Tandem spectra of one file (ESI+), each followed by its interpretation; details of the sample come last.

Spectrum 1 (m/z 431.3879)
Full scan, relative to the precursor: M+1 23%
57.0705 <114> [C4H9+] 69.0702 <124> [C5H9+] 91.9495 <160> 165.0914 <999> [C10H13O2+] 170.8012 <117> 184.9633 <107> 221.0536 <113>.
Interpretation: Composition C29H51O2+; not identified further. Estimated probability 0.99. Eluted at 902 s. CE 27.5.

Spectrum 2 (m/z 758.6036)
81.0706 <32> 83.0859 <44> [C6H11+] 86.0970 <38> 91.9502 <74> 184.0740 <999> [C5H15NO4P+] 339.2902 <360> [C21H39O3+] 420.3248 <67> [C22H47NO4P+].
Interpretation: Composition C43H85NO7P+; not identified further. Likely class: Glycerophospholipids. Estimated probability 0.99. Eluted at 979 s. CE 27.5.

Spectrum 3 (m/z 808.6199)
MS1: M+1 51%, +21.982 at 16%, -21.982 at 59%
79.0545 <235> [C6H7+] 81.0702 <196> [C6H9+] 91.9489 <380> 91.9551 <290> 119.0858 <198> [C9H11+] 129.0554 <238> [C6H9O3+] 184.0739 <999> [C5H15NO4P+] 203.1802 <193> [C15H23+] 361.2764 <672> [C23H37O3+] 448.3561 <290> [C24H51NO4P+].
Interpretation: Composition C47H87NO7P+; not identified further. Estimated probability 0.93. Eluted at 983 s. CE 27.5.

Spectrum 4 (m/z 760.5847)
57.0343 <61> [C3H5O+] 57.0704 <136> [C4H9+] 71.0859 <123> [C5H11+] 85.1017 <77> [C6H13+] 86.0969 <35> 91.9502 <90> 184.0739 <999> [C5H15NO4P+] 185.0777 <35> 619.6010 <47> [C41H79O3+ loss of CH4NO5P].
Interpretation: Ion C42H83NO8P+, likely [M+H]+ of C42H82NO8P; structure open. Likely class: Glycerophospholipids. Estimated probability 0.95. Eluted at 1000 s. CE 27.5.

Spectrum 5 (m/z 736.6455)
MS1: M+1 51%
71.0857 <484> [C5H11+] 91.9483 <681> 91.9543 <701> 95.0859 <532> [C7H11+] 109.1016 <999> [C8H13+] 183.1756 <672> [C12H23O+] 439.3772 <680> [C27H51O4+] 445.3211 <407> 519.4394 <910> [C33H59O4+] 545.8920 <410>.
Interpretation: [M+NH4]+ of TG 42:2, C45H82O6 (rule-based lipid annotation). Eluted at 1094 s. CE 27.5.

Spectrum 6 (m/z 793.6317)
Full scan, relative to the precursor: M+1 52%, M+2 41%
57.0703 <80> [C4H9+] 91.9496 <194> 95.0859 <132> [C7H11+] 109.1016 <87> [C8H13+] 327.2308 <84> 467.4116 <290> 489.3933 <224> 565.4247 <234> [C35H58NaO4+] 593.4545 <119> [C37H62NaO4+] 793.6341 <999> [C49H86NaO6+ precursor].
Interpretation: Best ion formula, uncertain: C49H86NaO6+. Eluted at 1113 s. CE 27.5.

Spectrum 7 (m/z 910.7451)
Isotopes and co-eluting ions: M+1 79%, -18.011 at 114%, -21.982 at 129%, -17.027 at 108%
79.0550 <136> [C6H7+] 81.0701 <154> [C6H9+] 83.0858 <156> [C6H11+] 91.9532 <349> 95.0860 <172> [C7H11+] 109.1015 <167> [C8H13+] 133.1025 <146> [C10H13+] 256.2516 <161> 599.5023 <999> 877.2747 <158>.
Interpretation: Composition C55H101NNaO7+; not identified further. This ion alone may not settle the call. Estimated probability 0.95. Eluted at 1117 s. CE 27.5.

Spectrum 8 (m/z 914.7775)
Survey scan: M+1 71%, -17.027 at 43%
67.0546 <643> [C5H7+] 71.0860 <413> [C5H11+] 81.0701 <847> [C6H9+] 91.9485 <437> 91.9547 <521> 95.0860 <999> [C7H11+] 109.1018 <586> [C8H13+] 135.1176 <401> [C10H15+] 279.2332 <425> [C18H31O2+] 601.5184 <749> [C39H69O4+].
Interpretation: Composition C57H104NO7+; not identified further. Estimated probability 0.93. Eluted at 1120 s. CE 27.5.

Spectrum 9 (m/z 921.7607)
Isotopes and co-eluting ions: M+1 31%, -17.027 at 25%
67.0546 <484> [C5H7+] 81.0701 <999> [C6H9+] 91.9491 <780> 91.9549 <640> 93.0701 <560> [C7H9+] 95.0856 <480> [C7H11+] 121.1015 <472> [C9H13+] 600.5015 <405> [C38H66NO4+] 639.4941 <469> 783.2657 <402>.
Interpretation: Composition C58H101N2O6+; not identified further. This ion alone may not settle the call. Estimated probability 0.91. Eluted at 1145 s. CE 27.5.

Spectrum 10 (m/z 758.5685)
91.9496 <163> 93.9535 <45> 122.9253 <47> 184.0740 <999> [C5H15NO4P+] 264.2697 <161> [C18H34N+] 353.3179 <47> 438.3967 <51> [C27H52NO3+] 549.4808 <62> 573.5859 <57> 628.2269 <64>.
Interpretation: Ion C42H81NO8P+, likely [M+H]+ of C42H80NO8P; structure open. Estimated probability 0.99. Eluted at 1146 s. CE 27.5.

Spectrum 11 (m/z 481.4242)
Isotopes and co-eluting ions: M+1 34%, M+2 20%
57.0704 <866> [C4H9+] 71.0860 <999> [C5H11+] 85.1015 <623> [C6H13+] 91.9501 <585> 95.0858 <521> [C7H11+] 103.9074 <246> 109.1017 <441> [C8H13+] 201.1541 <258> 320.7717 <278> 472.0592 <297>.
Interpretation: Composition C30H57O4+; not identified further. Likely class: Glycerolipids. Possibly formed in the source. Estimated probability 1.00. Eluted at 1147 s. CE 27.5.

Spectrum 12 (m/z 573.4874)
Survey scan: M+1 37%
67.0546 <746> [C5H7+] 69.0703 <461> [C5H9+] 81.0702 <999> [C6H9+] 83.0858 <532> [C6H11+] 95.0859 <699> [C7H11+] 97.1019 <426> [C7H13+] 109.1016 <394> [C8H13+] 121.1018 <479> [C9H13+] 123.1175 <385> [C9H15+] 573.4889 <638> [C37H65O4+ precursor].
Interpretation: Formula only (level 4): ion C37H65O4+; adduct uncertain. Eluted at 1157 s. CE 27.5.

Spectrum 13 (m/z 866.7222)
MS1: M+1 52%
67.0545 <525> [C5H7+] 81.0701 <566> [C6H9+] 91.9490 <646> 91.9540 <508> 95.0859 <999> [C7H11+] 105.0704 <385> [C8H9+] 109.1019 <646> [C8H13+] 216.8474 <385> 217.0989 <367> 454.4629 <360> [C29H60NO2+].
Interpretation: Composition C55H96NO6+; not identified further. Likely class: Glycerolipids. Estimated probability 0.91. Eluted at 1160 s. CE 27.5.

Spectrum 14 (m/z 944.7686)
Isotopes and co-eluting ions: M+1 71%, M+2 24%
67.0546 <770> [C5H7+] 81.0702 <999> [C6H9+] 91.0544 <652> [C7H7+] 93.0702 <631> [C7H9+] 95.0859 <958> [C7H11+] 105.0702 <648> [C8H9+] 119.0860 <714> [C9H11+] 133.1018 <658> [C10H13+] 203.1797 <773> [C15H23+] 337.2752 <813> [C21H37O3+].
Interpretation: Best ion formula, uncertain: C61H102NO6+. Eluted at 1171 s. CE 27.5.

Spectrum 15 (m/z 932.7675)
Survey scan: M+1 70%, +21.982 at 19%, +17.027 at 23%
67.0545 <629> [C5H7+] 81.0700 <716> [C6H9+] 91.9536 <453> 93.0704 <533> [C7H9+] 95.0857 <999> [C7H11+] 109.1015 <460> [C8H13+] 119.0861 <439> [C9H11+] 121.1018 <523> [C9H13+] 133.1016 <474> [C10H13+] 587.5079 <856>.
Interpretation: Composition C60H102NO6+; not identified further. Likely class: Glycerolipids. Estimated probability 0.99. Eluted at 1182 s. CE 27.5.

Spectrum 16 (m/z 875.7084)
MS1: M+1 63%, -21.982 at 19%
67.0548 <47> [C5H7+] 81.0705 <54> [C6H9+] 95.0857 <72> [C7H11+] 121.1024 <39> [C9H13+] 573.4894 <101> 575.5052 <142> 595.4727 <132> 597.4887 <237> 619.4695 <182> [C39H64NaO4+] 875.7130 <999> [C55H96NaO6+ precursor].
Interpretation: Ion C55H96NaO6+, likely [M+Na]+ of C55H96O6; structure open. Likely class: Glycerolipids. Estimated probability 0.97. Eluted at 1198 s. CE 27.5.

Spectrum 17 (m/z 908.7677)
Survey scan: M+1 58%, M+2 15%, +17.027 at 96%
67.0546 <595> [C5H7+] 81.0702 <896> [C6H9+] 83.0858 <394> [C6H11+] 91.9525 <496> 93.0702 <373> [C7H9+] 95.0859 <999> [C7H11+] 109.1017 <480> [C8H13+] 121.1017 <431> [C9H13+] 133.1018 <364> [C10H13+] 587.5068 <471> [C38H67O4+].
Interpretation: Best ion formula, uncertain: C58H102NO6+. Eluted at 1201 s. CE 27.5.

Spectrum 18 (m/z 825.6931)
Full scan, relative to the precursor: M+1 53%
83.0859 <50> [C6H11+] 95.0861 <64> [C7H11+] 521.4570 <198> 543.4391 <247> 549.4908 <57> 571.4728 <54> 597.4894 <63> [C37H66NaO4+] 603.5376 <68> 625.5204 <95> [C39H70NaO4+] 825.6970 <999> [C51H94NaO6+ precursor].
Interpretation: Ion C51H94NaO6+, likely [M+Na]+ of C51H94O6; structure open. Likely class: Glycerolipids. Estimated probability 0.90. Eluted at 1207 s. CE 27.5.

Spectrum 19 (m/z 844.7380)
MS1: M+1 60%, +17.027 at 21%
67.0546 <322> [C5H7+] 71.0858 <416> [C5H11+] 81.0702 <559> [C6H9+] 85.1015 <337> [C6H13+] 95.0858 <715> [C7H11+] 109.1016 <483> [C8H13+] 119.0861 <367> [C9H11+] 203.1802 <414> [C15H23+] 523.4742 <999> [C33H63O4+] 577.5198 <470> [C37H69O4+].
Interpretation: Ion C53H98NO6+, likely [M+NH4]+ of C53H94O6; structure open. Likely class: Glycerolipids. Estimated probability 0.99. Eluted at 1211 s. CE 27.5.

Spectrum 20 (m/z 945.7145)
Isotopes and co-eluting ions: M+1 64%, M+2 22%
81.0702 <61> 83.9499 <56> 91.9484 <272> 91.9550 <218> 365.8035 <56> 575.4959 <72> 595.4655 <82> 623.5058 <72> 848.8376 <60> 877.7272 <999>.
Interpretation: No annotation. Eluted at 1218 s. CE 27.5.

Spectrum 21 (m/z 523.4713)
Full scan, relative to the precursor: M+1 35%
57.0704 <999> [C4H9+] 69.0700 <280> [C5H9+] 71.0858 <836> [C5H11+] 81.0701 <515> [C6H9+] 83.0858 <376> [C6H11+] 85.1014 <606> [C6H13+] 95.0858 <863> [C7H11+] 97.1014 <346> [C7H13+] 109.1016 <552> [C8H13+] 523.4744 <678> [C33H63O4+ precursor].
Interpretation: Composition C33H63O4+; not identified further. Estimated probability 1.00. Eluted at 1224 s. CE 27.5.

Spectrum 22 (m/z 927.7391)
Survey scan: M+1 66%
81.0701 <123> [C6H9+] 91.9491 <93> 95.0857 <141> [C7H11+] 351.2308 <110> 577.5207 <147> 599.5036 <143> 645.4881 <120> 649.5272 <75> 671.5023 <226> [C43H68NaO4+] 927.7441 <999> [C59H100NaO6+ precursor].
Interpretation: Best ion formula, uncertain: C59H100NaO6+. Eluted at 1225 s. CE 27.5.

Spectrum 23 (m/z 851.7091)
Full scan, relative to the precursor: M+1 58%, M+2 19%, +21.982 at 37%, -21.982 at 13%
83.0859 <48> [C6H11+] 91.9482 <69> 91.9548 <61> 95.0861 <59> [C7H11+] 549.4919 <46> [C35H65O4+] 551.5061 <46> 573.4879 <130> 595.4727 <155> [C37H64NaO4+] 597.4897 <75> 851.7134 <999> [C53H96NaO6+ precursor].
Interpretation: Ion C53H96NaO6+, likely [M+Na]+ of C53H96O6; structure open. Likely class: Glycerolipids. Estimated probability 0.90. Eluted at 1228 s. CE 27.5.

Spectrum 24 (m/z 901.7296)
67.0546 <536> [C5H7+] 81.0701 <999> [C6H9+] 83.0857 <458> [C6H11+] 95.0858 <906> [C7H11+] 109.1015 <524> [C8H13+] 601.5139 <547> [C37H70NaO4+] 602.5199 <835> 603.5274 <860> 604.5314 <721> 901.7286 <429> [C57H98NaO6+ precursor].
Interpretation: Best ion formula, uncertain: C57H98NaO6+. Eluted at 1228 s. CE 27.5.

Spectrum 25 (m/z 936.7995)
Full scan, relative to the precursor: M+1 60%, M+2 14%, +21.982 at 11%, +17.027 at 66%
67.0546 <482> [C5H7+] 69.0702 <445> [C5H9+] 81.0702 <816> [C6H9+] 83.0858 <436> [C6H11+] 95.0857 <999> [C7H11+] 109.1015 <436> [C8H13+] 121.1015 <726> [C9H13+] 135.1172 <432> [C10H15+] 339.2912 <501> [C21H39O3+] 589.5226 <529> [C38H69O4+].
Interpretation: Best ion formula, uncertain: C60H106NO6+. Eluted at 1231 s. CE 27.5.

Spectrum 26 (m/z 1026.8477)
81.0701 <939> [C6H9+] 91.0546 <443> [C7H7+] 91.9510 <585> 93.0703 <514> [C7H9+] 95.0856 <713> [C7H11+] 105.0705 <425> [C8H9+] 109.1017 <408> [C8H13+] 121.1017 <576> [C9H13+] 131.0863 <409> [C10H11+] 184.0739 <999> [C9H12O4+•].
Interpretation: Ion C67H112NO6+; neutral C67H108O6, RDBE 14; structure open. Eluted at 1239 s. CE 27.5.

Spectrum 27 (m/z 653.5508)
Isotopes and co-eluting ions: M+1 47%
67.0546 <633> [C5H7+] 69.0704 <483> [C5H9+] 81.0700 <746> [C6H9+] 83.0857 <481> [C6H11+] 91.9513 <530> 93.0705 <493> [C7H9+] 95.0858 <999> [C7H11+] 109.1017 <478> [C8H13+] 121.1017 <492> [C9H13+] 653.5534 <625> [C43H73O4+ precursor].
Interpretation: Composition C43H73O4+; not identified further. Likely class: Glycerolipids. Estimated probability 0.91. Eluted at 1256 s. CE 27.5.

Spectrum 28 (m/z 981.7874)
69.0702 <300> [C5H9+] 81.0701 <471> [C6H9+] 83.0858 <206> [C6H11+] 91.9485 <275> 95.0859 <522> [C7H11+] 96.0892 <206> 97.1017 <245> [C7H13+] 121.1015 <230> [C9H13+] 682.5814 <216> 981.7944 <999> [C63H106NaO6+ precursor].
Interpretation: Best ion formula, uncertain: C63H106NaO6+. Eluted at 1256 s. CE 27.5.

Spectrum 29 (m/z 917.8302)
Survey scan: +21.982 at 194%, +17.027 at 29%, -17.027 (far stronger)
67.0546 <529> [C5H7+] 71.0858 <465> [C5H11+] 81.0702 <999> [C6H9+] 83.0857 <567> [C6H11+] 91.9480 <514> 91.9539 <740> 95.0860 <887> [C7H11+] 97.1014 <461> [C7H13+] 617.5447 <596> [C35H73N2O6+] 618.5444 <712> [C39H72NO4+].
Interpretation: Composition C57H109N2O6+; not identified further. This ion alone may not settle the call. Estimated probability 0.94. Eluted at 1258 s. CE 27.5.

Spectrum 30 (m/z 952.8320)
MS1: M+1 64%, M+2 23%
69.0701 <406> [C5H9+] 81.0701 <960> [C6H9+] 83.0857 <450> [C6H11+] 93.0702 <399> [C7H9+] 95.0858 <999> [C7H11+] 97.1014 <443> [C7H13+] 109.1015 <495> [C8H13+] 121.1017 <558> [C9H13+] 339.2900 <705> [C21H39O3+] 577.5214 <543> [C37H69O4+].
Interpretation: Composition C61H110NO6+; not identified further. Estimated probability 1.00. Eluted at 1261 s. CE 27.5.

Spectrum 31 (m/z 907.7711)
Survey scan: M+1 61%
81.0704 <39> [C6H9+] 95.0862 <50> [C7H11+] 100.8647 <50> 601.5208 <50> 603.5386 <159> 605.5567 <60> [C39H73O4+] 623.5031 <78> [C39H68NaO4+] 625.5208 <205> 627.5336 <59> 907.7745 <999> [C57H104NaO6+ precursor].
Interpretation: Best ion formula, uncertain: C57H104NaO6+. Eluted at 1271 s. CE 27.5.

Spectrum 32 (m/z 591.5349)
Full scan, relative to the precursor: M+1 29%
57.0339 <398> [C3H5O+] 57.0704 <999> [C4H9+] 69.0702 <475> [C5H9+] 71.0858 <855> [C5H11+] 81.0702 <293> [C6H9+] 83.0858 <567> [C6H11+] 85.1014 <636> [C6H13+] 95.0858 <360> [C7H11+] 97.1015 <606> [C7H13+] 591.5297 <258> [C38H71O4+ precursor].
Interpretation: Composition C38H71O4+; not identified further. Likely class: Glycerolipids. Estimated probability 1.00. Eluted at 1279 s. CE 27.5.

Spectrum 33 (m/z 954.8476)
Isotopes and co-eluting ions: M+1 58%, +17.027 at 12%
67.0545 <418> [C5H7+] 69.0703 <364> [C5H9+] 81.0702 <783> [C6H9+] 83.0856 <570> [C6H11+] 95.0859 <999> [C7H11+] 97.1017 <463> [C7H13+] 109.1015 <518> [C8H13+] 121.1020 <383> [C9H13+] 135.1167 <417> [C10H15+] 633.5870 <564>.
Interpretation: Composition C61H112NO6+; not identified further. Likely class: Glycerolipids. Estimated probability 0.99. Eluted at 1285 s. CE 27.5.

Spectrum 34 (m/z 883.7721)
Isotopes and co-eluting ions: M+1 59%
95.0860 <67> [C7H11+] 97.1018 <47> [C7H13+] 109.1019 <74> [C8H13+] 577.5194 <122> 579.5384 <75> 599.5034 <133> [C37H68NaO4+] 601.5157 <92> [C37H70NaO4+] 605.5537 <114> 627.5355 <133> [C39H72NaO4+] 883.7754 <999> [C55H104NaO6+ precursor].
Interpretation: Ion C55H104NaO6+, likely [M+Na]+ of C55H104O6; structure open. Likely class: Glycerolipids. Estimated probability 0.93. Eluted at 1288 s. CE 27.5.

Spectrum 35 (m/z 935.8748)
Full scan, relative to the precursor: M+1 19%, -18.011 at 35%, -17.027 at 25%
81.0702 <787> [C6H9+] 83.0858 <654> [C6H11+] 91.9485 <958> 91.9546 <639> 95.0858 <999> [C7H11+] 109.1018 <511> [C8H13+] 123.1171 <495> [C9H15+] 405.2938 <434> 577.5126 <752> [C32H69N2O6+] 636.5981 <524> [C40H78NO4+].
Interpretation: Composition C58H115N2O6+; not identified further. This ion alone may not settle the call. Estimated probability 0.98. Eluted at 1308 s. CE 27.5.

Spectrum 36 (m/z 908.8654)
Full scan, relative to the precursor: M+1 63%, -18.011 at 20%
71.0858 <709> [C5H11+] 81.0700 <509> [C6H9+] 85.1015 <478> [C6H13+] 91.9504 <723> 95.0858 <803> [C7H11+] 97.1016 <407> [C7H13+] 109.1016 <412> [C8H13+] 551.5015 <424> [C35H67O4+] 607.5674 <966> [C39H75O4+] 635.5988 <999> [C41H79O4+].
Interpretation: Composition C57H114NO6+; not identified further. Estimated probability 1.00. Eluted at 1327 s. CE 27.5.

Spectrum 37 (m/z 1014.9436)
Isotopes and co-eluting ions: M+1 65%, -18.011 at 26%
81.0703 <651> [C6H9+] 83.0859 <479> [C6H11+] 91.9537 <977> 95.0858 <999> [C7H11+] 109.1016 <769> [C8H13+] 275.2807 <365> 575.5053 <368> [C37H67O4+] 603.5353 <829> [C39H71O4+] 715.6609 <544> [C47H87O4+] 717.6815 <545> [C47H89O4+].
Interpretation: triacylglycerol; TG 62:3; C65H120O6; [M+NH4]+. Eluted at 1332 s. CE 27.5.

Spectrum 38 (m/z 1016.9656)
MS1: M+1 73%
71.0859 <571> [C5H11+] 81.0704 <783> [C6H9+] 83.0857 <648> [C6H11+] 85.1014 <534> [C6H13+] 91.9538 <493> 95.0859 <999> [C7H11+] 603.5375 <652> [C39H71O4+] 659.5910 <600> [C42H77NO4+•] 717.6738 <921> [C47H89O4+] 719.6935 <614> [C47H91O4+].
Interpretation: Composition C65H126NO6+; not identified further. Likely class: Glycerolipids. Estimated probability 0.95. Eluted at 1355 s. CE 27.5.

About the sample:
MS platform: Thermo Q Exactive Orbitrap
Sample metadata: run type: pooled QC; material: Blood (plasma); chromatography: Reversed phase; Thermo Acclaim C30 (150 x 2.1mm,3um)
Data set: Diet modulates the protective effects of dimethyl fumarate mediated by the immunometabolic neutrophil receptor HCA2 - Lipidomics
